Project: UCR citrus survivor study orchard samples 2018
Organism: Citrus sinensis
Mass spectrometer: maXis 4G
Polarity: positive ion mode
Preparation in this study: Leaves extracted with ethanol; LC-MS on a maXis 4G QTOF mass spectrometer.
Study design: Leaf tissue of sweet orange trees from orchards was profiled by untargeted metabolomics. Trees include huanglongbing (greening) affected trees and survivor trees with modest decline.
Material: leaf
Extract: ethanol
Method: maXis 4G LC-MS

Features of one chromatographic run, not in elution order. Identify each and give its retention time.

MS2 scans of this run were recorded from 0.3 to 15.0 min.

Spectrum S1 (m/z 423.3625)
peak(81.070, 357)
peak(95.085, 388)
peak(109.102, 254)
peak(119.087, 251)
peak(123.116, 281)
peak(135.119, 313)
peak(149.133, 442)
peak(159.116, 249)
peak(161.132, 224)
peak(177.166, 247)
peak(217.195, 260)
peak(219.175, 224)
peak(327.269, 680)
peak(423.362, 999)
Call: Main product ions: 327.269 C23H35O+, 217.195 C16H25+, 149.133 C11H17+, 109.102 C8H13+, 95.085 C7H11+, 81.070 C6H9+. Ion formula C30H47O+; adduct and structure open. Class: Prenol lipids. Estimated probability 0.98. Observed at 11.2 min.

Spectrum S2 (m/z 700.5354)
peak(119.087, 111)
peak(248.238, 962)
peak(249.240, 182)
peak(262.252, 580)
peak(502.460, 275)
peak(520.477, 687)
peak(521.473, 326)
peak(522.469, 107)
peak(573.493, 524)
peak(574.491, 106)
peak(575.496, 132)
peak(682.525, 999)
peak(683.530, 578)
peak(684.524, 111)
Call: Lipid HexCer 33:2;O3 (C39H73NO9, [M+H]+); chains and positions are not fixed. Estimated probability 0.95. Observed at 11.1 min.

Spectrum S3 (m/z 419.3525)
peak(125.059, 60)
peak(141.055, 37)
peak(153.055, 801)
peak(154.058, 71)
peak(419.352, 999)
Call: Ion C27H47O3+, likely [M+H]+ of C27H46O3; structure open. Estimated probability 0.91. Observed at 12.2 min.
Ranked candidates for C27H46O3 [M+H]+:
- CCCCCCCCCCCCCCCCCCCCC1=CC(=O)C=C(OC)C1=O (in silico), p=0.08
- COc1c(O)cc(O)cc1CCC(C)CCCC(C)CCCC(C)CCC=C(C)C, p=0.04
- not listed, p=0.88

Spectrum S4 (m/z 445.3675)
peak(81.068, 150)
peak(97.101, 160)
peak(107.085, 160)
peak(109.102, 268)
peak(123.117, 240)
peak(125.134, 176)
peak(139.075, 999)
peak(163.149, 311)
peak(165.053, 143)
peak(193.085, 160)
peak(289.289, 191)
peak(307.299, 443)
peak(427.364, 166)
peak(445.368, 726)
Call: Ion formula C29H49O3+; adduct and structure open. Estimated probability 0.91. Observed at 11.9 min.

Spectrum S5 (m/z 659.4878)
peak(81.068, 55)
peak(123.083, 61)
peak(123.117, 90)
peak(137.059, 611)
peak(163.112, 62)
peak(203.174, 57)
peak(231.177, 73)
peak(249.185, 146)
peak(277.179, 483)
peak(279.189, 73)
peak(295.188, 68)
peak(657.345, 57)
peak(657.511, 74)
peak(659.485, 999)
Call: Fragment formulas: 277.179 C17H25O3+, 249.185 C16H25O2+, 137.059 C8H9O2+, 123.117 C9H15+. Ion formula C40H67O7+; adduct and structure open. Estimated probability 0.90. Observed at 12.1 min.
